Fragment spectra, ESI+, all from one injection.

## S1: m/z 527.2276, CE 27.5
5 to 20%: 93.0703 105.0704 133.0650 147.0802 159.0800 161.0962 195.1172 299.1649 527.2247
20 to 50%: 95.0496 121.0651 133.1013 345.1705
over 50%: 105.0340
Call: Ion formula C29H35O9+; adduct and structure open. (p = 1.00).
Peaks:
  527.2247 precursor
  345.1705 C20H25O5+
  299.1649 C19H23O3+
  195.1172 C15H15+
  161.0962 C11H13O+
  159.0800 C11H11O+
  147.0802 C10H11O+
  133.1013 C10H13+
  133.0650 C9H9O+
  121.0651 C8H9O+
  105.0704 C8H9+
  105.0340 C7H5O+
  95.0496 C6H7O+
  93.0703 C7H9+

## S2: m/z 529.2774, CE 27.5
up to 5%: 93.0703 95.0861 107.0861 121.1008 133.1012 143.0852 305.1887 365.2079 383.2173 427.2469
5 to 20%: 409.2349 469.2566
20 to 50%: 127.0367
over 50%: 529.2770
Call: Likely formula C28H42O8 ([M+Na]+, ion C28H42NaO8+). Class: Prenol lipids. (p = 0.99).
Peaks:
  529.2770 precursor
  469.2566 C26H38NaO6+ (C2H4O2 lost)
  427.2469 C24H36NaO5+
  409.2349 C24H34NaO4+
  305.1887 C20H26NaO+
  143.0852 C11H11+
  133.1012 C10H13+
  127.0367 C4H8NaO3+
  121.1008 C9H13+
  107.0861 C8H11+
  95.0861 C7H11+
  93.0703 C7H9+

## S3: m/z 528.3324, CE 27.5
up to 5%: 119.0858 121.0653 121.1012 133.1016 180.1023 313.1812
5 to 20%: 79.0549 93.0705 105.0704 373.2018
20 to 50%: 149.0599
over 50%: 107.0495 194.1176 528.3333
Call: Ion formula C31H46NO6+; adduct and structure open. Class: Prenol lipids. (p = 0.99).
Peaks:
  528.3333 precursor
  373.2018 C22H29O5+
  194.1176 C11H16NO2+
  180.1023 C10H14NO2+
  149.0599 C9H9O2+
  133.1016 C10H13+
  121.0653 C8H9O+
  119.0858 C9H11+
  107.0495 C7H7O+
  105.0704 C8H9+
  93.0705 C7H9+
  79.0549 C6H7+

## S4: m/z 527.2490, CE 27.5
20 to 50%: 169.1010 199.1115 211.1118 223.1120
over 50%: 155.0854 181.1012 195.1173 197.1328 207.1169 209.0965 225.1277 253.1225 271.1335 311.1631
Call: Likely formula C26H38O11 ([M+H]+, ion C26H39O11+). Class: Prenol lipids. (p = 0.94).
Peaks:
  271.1335 C17H19O3+
  253.1225 C17H17O2+
  225.1277 C16H17O+
  223.1120 C16H15O+
  211.1118 C15H15O+
  209.0965 C15H13O+
  207.1169 C16H15+
  199.1115 C14H15O+
  197.1328 C15H17+
  195.1173 C15H15+
  181.1012 C14H13+
  169.1010 C13H13+
  155.0854 C12H11+

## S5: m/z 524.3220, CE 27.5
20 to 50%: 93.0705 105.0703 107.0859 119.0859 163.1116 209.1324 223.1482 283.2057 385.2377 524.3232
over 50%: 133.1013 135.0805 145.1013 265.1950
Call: Likely formula C28H42O8 ([M+NH4]+, ion C28H46NO8+). Class: Prenol lipids. (p = 0.99).
Peaks:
  524.3232 precursor
  283.2057 C20H27O+
  265.1950 C20H25+
  223.1482 C17H19+
  209.1324 C16H17+
  163.1116 C11H15O+
  145.1013 C11H13+
  135.0805 C9H11O+
  133.1013 C10H13+
  119.0859 C9H11+
  107.0859 C8H11+
  105.0703 C8H9+
  93.0705 C7H9+

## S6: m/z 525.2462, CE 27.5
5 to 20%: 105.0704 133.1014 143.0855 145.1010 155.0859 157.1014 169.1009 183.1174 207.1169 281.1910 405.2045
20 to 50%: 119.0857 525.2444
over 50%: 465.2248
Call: Likely formula C28H38O8 ([M+Na]+, ion C28H38NaO8+). (p = 0.99).
Peaks:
  525.2444 precursor
  465.2248 C26H34NaO6+ (C2H4O2 lost)
  405.2045 C24H30NaO4+
  281.1910 C20H25O+
  207.1169 C16H15+
  183.1174 C14H15+
  169.1009 C13H13+
  157.1014 C12H13+
  155.0859 C12H11+
  145.1010 C11H13+
  143.0855 C11H11+
  133.1014 C10H13+
  119.0857 C9H11+
  105.0704 C8H9+

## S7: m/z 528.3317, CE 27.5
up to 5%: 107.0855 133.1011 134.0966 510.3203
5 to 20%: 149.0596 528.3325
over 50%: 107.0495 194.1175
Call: Ion formula C31H46NO6+; adduct and structure open. Class: Prenol lipids. (p = 0.99).
Peaks:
  528.3325 precursor
  510.3203 C31H44NO5+ (H2O lost)
  194.1175 C11H16NO2+
  149.0596 C9H9O2+
  134.0966 C9H12N+
  107.0495 C7H7O+

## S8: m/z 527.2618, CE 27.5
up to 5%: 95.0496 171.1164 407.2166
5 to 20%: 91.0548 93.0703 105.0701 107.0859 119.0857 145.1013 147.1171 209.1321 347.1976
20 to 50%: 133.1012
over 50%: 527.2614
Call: Likely formula C28H40O8 ([M+Na]+, ion C28H40NaO8+). Class: Prenol lipids. (p = 0.97).
Peaks:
  527.2614 precursor
  347.1976 C22H28NaO2+
  209.1321 C16H17+
  171.1164 C13H15+
  147.1171 C11H15+
  145.1013 C11H13+
  133.1012 C10H13+
  119.0857 C9H11+
  107.0859 C8H11+
  105.0701 C8H9+
  95.0496 C6H7O+
  93.0703 C7H9+
  91.0548 C7H7+

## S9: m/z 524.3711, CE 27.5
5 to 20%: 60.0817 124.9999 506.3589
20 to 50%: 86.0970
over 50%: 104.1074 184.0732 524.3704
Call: Lipid: LPC 18:0 (C26H54NO7P, [M+H]+).
Peaks:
  524.3704 precursor
  184.0732 C5H15NO4P+
  124.9999 C2H6O4P+
  104.1074 C5H14NO+
  86.0970 C5H12N+
  60.0817 C3H10N+

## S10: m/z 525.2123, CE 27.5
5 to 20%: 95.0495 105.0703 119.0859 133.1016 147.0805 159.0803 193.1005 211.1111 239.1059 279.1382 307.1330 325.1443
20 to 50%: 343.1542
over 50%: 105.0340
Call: Ion formula C29H33O9+; adduct and structure open. (p = 0.99).
Peaks:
  343.1542 C20H23O5+
  325.1443 C20H21O4+
  307.1330 C20H19O3+
  279.1382 C19H19O2+
  211.1111 C15H15O+
  193.1005 C15H13+
  159.0803 C11H11O+
  147.0805 C10H11O+
  133.1016 C10H13+
  119.0859 C9H11+
  105.0703 C8H9+
  105.0340 C7H5O+
  95.0495 C6H7O+

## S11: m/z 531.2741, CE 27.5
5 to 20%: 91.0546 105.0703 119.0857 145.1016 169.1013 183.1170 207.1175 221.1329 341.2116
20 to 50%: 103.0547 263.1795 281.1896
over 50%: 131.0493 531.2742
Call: Ion formula C33H39O6+; adduct and structure open. Class: Prenol lipids. (p = 0.98).
Peaks:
  531.2742 precursor
  341.2116 C22H29O3+
  281.1896 C20H25O+
  263.1795 C20H23+
  221.1329 C17H17+
  207.1175 C16H15+
  183.1170 C14H15+
  169.1013 C13H13+
  145.1016 C11H13+
  131.0493 C9H7O+
  119.0857 C9H11+
  105.0703 C8H9+
  103.0547 C8H7+
  91.0546 C7H7+

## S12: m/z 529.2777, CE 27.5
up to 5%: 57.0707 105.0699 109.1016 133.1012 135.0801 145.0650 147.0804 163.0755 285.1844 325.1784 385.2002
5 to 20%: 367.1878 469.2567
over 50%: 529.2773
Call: Likely formula C28H42O8 ([M+Na]+, ion C28H42NaO8+). Class: Prenol lipids. (p = 0.99).
Possible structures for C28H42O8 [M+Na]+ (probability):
  CC(=O)OC1C(C)=CC23OC2(CC(C)C3O)C(=O)C(C)C(OC(C)=O)C2C(C1OCC(C)C)C2(C)C 0.10
  CCC(C)C(=O)OC1C(C)=CC23OC2(CC(C)C3OC(C)=O)C(=O)C(C)C(O)C2C(C1OC)C2(C)C (in silico) 0.10
  something else 0.80
Peaks:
  529.2773 precursor
  469.2567 C26H38NaO6+ (C2H4O2 lost)
  385.2002 C23H29O5+
  367.1878 C21H28NaO4+
  325.1784 C19H26NaO3+
  163.0755 C10H11O2+
  147.0804 C10H11O+
  145.0650 C10H9O+
  133.1012 C10H13+
  57.0707 C4H9+

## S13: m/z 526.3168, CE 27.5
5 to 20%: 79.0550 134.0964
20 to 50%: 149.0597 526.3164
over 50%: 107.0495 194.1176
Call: Ion formula C31H44NO6+; adduct and structure open. (p = 0.99).
Peaks:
  526.3164 precursor
  194.1176 C11H16NO2+
  149.0597 C9H9O2+
  134.0964 C9H12N+
  107.0495 C7H7O+
  79.0550 C6H7+

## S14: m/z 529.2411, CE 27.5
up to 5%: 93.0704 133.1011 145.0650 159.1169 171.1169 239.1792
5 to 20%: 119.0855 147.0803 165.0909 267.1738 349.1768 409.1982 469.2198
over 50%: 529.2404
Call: Likely formula C27H38O9 ([M+Na]+, ion C27H38NaO9+). (p = 0.99).
Peaks:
  529.2404 precursor
  469.2198 C25H34NaO7+ (C2H4O2 lost)
  409.1982 C23H30NaO5+
  349.1768 C21H26NaO3+
  267.1738 C19H23O+
  239.1792 C18H23+
  171.1169 C13H15+
  165.0909 C10H13O2+
  159.1169 C12H15+
  147.0803 C10H11O+
  145.0650 C10H9O+
  133.1011 C10H13+
  119.0855 C9H11+
  93.0704 C7H9+

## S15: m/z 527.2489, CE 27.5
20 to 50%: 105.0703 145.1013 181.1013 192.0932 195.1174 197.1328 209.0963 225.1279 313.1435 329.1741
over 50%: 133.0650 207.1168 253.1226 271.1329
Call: Likely formula C26H38O11 ([M+H]+, ion C26H39O11+). Class: Prenol lipids. (p = 0.94).
Peaks:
  329.1741 C20H25O4+
  271.1329 C17H19O3+
  253.1226 C17H17O2+
  225.1279 C16H17O+
  209.0963 C15H13O+
  207.1168 C16H15+
  197.1328 C15H17+
  195.1174 C15H15+
  192.0932 C15H12+•
  181.1013 C14H13+
  145.1013 C11H13+
  133.0650 C9H9O+
  105.0703 C8H9+

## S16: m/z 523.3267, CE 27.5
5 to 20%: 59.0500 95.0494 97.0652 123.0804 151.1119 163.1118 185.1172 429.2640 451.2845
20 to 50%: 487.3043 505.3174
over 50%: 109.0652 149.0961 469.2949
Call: Ion formula C29H47O8+; adduct and structure open. (p = 0.99).
Peaks:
  505.3174 C29H45O7+ (H2O lost)
  469.2949 C29H41O5+ (3 H2O lost)
  451.2845 C29H39O4+ (H8O4 lost)
  429.2640 C26H37O5+ (C3H10O3 lost)
  185.1172 C10H17O3+
  163.1118 C11H15O+
  151.1119 C10H15O+
  149.0961 C10H13O+
  123.0804 C8H11O+
  109.0652 C7H9O+
  97.0652 C6H9O+
  95.0494 C6H7O+
  59.0500 C3H7O+

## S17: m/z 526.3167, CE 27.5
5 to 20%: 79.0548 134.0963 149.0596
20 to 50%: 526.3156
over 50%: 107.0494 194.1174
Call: Ion formula C31H44NO6+; adduct and structure open. (p = 0.99).
Peaks:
  526.3156 precursor
  194.1174 C11H16NO2+
  149.0596 C9H9O2+
  134.0963 C9H12N+
  107.0494 C7H7O+
  79.0548 C6H7+

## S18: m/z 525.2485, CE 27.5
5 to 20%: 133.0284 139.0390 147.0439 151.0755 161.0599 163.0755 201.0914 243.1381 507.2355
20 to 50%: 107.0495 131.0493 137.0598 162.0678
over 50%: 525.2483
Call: Ion formula C30H37O8+; adduct and structure open. (p = 0.98).
Peaks:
  525.2483 precursor
  243.1381 C16H19O2+
  201.0914 C13H13O2+
  163.0755 C10H11O2+
  162.0678 C10H10O2+•
  161.0599 C10H9O2+
  151.0755 C9H11O2+
  147.0439 C9H7O2+
  139.0390 C7H7O3+
  137.0598 C8H9O2+
  133.0284 C8H5O2+
  131.0493 C9H7O+
  107.0495 C7H7O+

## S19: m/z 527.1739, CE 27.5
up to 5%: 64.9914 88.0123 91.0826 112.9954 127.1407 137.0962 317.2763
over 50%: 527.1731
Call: Not annotated.

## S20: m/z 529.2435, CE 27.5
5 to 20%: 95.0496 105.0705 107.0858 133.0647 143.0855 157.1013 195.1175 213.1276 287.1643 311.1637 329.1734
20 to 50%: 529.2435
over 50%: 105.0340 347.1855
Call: Likely formula C29H36O9 ([M+H]+, ion C29H37O9+). (p = 0.81).
Peaks:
  529.2435 precursor
  347.1855 C20H27O5+
  311.1637 C20H23O3+
  287.1643 C18H23O3+
  213.1276 C15H17O+
  195.1175 C15H15+
  157.1013 C12H13+
  143.0855 C11H11+
  133.0647 C9H9O+
  107.0858 C8H11+
  105.0705 C8H9+
  105.0340 C7H5O+
  95.0496 C6H7O+

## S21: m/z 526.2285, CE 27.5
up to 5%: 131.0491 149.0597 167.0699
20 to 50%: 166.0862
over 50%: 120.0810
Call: Ion formula C25H36NO11+; adduct and structure open. Class: Carboxylic acids and derivatives. (p = 0.99).
Peaks:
  167.0699 C9H11O3+
  166.0862 C9H12NO2+
  120.0810 C8H10N+

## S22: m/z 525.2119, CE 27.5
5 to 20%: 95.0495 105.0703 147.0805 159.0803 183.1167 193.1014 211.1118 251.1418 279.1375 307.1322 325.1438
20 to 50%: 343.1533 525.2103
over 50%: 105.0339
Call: Ion formula C29H33O9+; adduct and structure open. (p = 0.99).
Peaks:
  525.2103 precursor
  343.1533 C20H23O5+
  325.1438 C20H21O4+
  307.1322 C20H19O3+
  279.1375 C19H19O2+
  211.1118 C15H15O+
  193.1014 C15H13+
  183.1167 C14H15+
  159.0803 C11H11O+
  147.0805 C10H11O+
  105.0703 C8H9+
  105.0339 C7H5O+
  95.0495 C6H7O+

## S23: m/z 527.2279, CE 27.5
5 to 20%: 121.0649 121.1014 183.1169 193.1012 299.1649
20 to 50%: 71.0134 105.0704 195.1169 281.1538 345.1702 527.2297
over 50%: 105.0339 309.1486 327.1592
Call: Ion formula C29H35O9+; adduct and structure open. (p = 1.00).
Peaks:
  527.2297 precursor
  345.1702 C20H25O5+
  327.1592 C20H23O4+
  309.1486 C20H21O3+
  299.1649 C19H23O3+
  281.1538 C19H21O2+
  195.1169 C15H15+
  193.1012 C15H13+
  183.1169 C14H15+
  121.1014 C9H13+
  121.0649 C8H9O+
  105.0704 C8H9+
  105.0339 C7H5O+
  71.0134 C3H3O2+

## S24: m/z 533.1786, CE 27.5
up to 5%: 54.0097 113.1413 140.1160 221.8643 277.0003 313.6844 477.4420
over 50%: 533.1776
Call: No annotation.

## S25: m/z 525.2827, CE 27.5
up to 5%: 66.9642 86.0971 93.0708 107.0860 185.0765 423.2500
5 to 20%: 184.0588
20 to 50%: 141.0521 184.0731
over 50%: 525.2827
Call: No confident match or formula.

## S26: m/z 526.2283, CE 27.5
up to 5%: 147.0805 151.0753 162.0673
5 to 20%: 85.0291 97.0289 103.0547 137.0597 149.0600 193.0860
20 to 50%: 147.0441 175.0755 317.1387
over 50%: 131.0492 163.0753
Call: Likely formula C25H32O11 ([M+NH4]+, ion C25H36NO11+). (p = 0.97).
Possible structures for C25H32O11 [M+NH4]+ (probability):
  4,7'-Epoxy-3'-methoxy-4',5,9,9'-lignanetetrol 9'-glucoside, COc1cc(C2Oc3c(O)cc(CCCO)cc3C2COC2OC(CO)C(O)C(O)C2O)ccc1O 0.06
  COc1cc(C2Oc3cc(CCCO)ccc3OC2COC2OC(CO)C(O)C(O)C2O)ccc1O (in silico) 0.04
  something else 0.90
Peaks:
  317.1387 C18H21O5+
  193.0860 C11H13O3+
  175.0755 C11H11O2+
  163.0753 C10H11O2+
  151.0753 C9H11O2+
  149.0600 C9H9O2+
  147.0441 C9H7O2+
  137.0597 C8H9O2+
  131.0492 C9H7O+
  103.0547 C8H7+
  97.0289 C5H5O2+
  85.0291 C4H5O2+

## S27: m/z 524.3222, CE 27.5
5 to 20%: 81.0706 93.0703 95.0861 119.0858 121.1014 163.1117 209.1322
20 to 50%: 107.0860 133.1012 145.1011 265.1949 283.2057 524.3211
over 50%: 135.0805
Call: Likely formula C28H42O8 ([M+NH4]+, ion C28H46NO8+). Class: Prenol lipids. (p = 0.99).
Peaks:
  524.3211 precursor
  283.2057 C20H27O+
  265.1949 C20H25+
  209.1322 C16H17+
  163.1117 C11H15O+
  145.1011 C11H13+
  135.0805 C9H11O+
  133.1012 C10H13+
  121.1014 C9H13+
  119.0858 C9H11+
  107.0860 C8H11+
  95.0861 C7H11+
  93.0703 C7H9+
  81.0706 C6H9+

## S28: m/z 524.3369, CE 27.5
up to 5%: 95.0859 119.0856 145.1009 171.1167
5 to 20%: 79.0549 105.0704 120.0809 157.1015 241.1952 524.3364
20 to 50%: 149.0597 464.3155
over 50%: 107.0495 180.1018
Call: Tentative composition C32H46NO5+. (p = 0.64).
Peaks:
  524.3364 precursor
  464.3155 C30H42NO3+ (C2H4O2 lost)
  241.1952 C18H25+
  180.1018 C10H14NO2+
  157.1015 C12H13+
  149.0597 C9H9O2+
  120.0809 C8H10N+
  107.0495 C7H7O+
  105.0704 C8H9+
  79.0549 C6H7+

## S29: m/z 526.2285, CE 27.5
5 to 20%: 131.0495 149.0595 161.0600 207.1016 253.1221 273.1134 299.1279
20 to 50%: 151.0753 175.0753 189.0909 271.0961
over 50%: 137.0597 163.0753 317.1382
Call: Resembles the [M+NH4]+ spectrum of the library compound (COc1ccc(C2Oc3c(OC)cc(CCCO)cc3C2COC2OC(CO)C(O)C(O)C2O)cc1OC, m/z 554.2596); the precursor differs by -C2H4. Formula C25H32O11, [M+NH4]+. The scaffold is a hypothesis.
Peaks:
  317.1382 C18H21O5+
  299.1279 C18H19O4+
  271.0961 C16H15O4+
  207.1016 C12H15O3+
  189.0909 C12H13O2+
  175.0753 C11H11O2+
  163.0753 C10H11O2+
  161.0600 C10H9O2+
  151.0753 C9H11O2+
  149.0595 C9H9O2+
  137.0597 C8H9O2+
  131.0495 C9H7O+

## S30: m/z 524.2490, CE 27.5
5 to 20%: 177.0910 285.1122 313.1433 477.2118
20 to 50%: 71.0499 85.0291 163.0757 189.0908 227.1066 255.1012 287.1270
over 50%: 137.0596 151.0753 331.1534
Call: C26H34O10, [M+NH4]+: Icariside E4 or an isomer (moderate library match). COc1cc(C2Oc3c(OC)cc(CCCO)cc3C2CO)ccc1OC1OC(C)C(O)C(O)C1O. Belongs to 2-arylbenzofuran flavonoids.
Peaks:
  477.2118 C25H33O9+ (CH5NO lost)
  331.1534 C19H23O5+
  313.1433 C19H21O4+
  287.1270 C17H19O4+
  285.1122 C17H17O4+
  255.1012 C16H15O3+
  227.1066 C15H15O2+
  189.0908 C12H13O2+
  177.0910 C11H13O2+
  163.0757 C10H11O2+
  151.0753 C9H11O2+
  137.0596 C8H9O2+
  85.0291 C4H5O2+
  71.0499 C4H7O+

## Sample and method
Source given for the study: Taxus wallichiana var. chinensis
Mass spectrometer: Q Exactive
Project: Reference metabolome of Taxus wallichiana var. chinensis, several tissues, redundant spectra removed
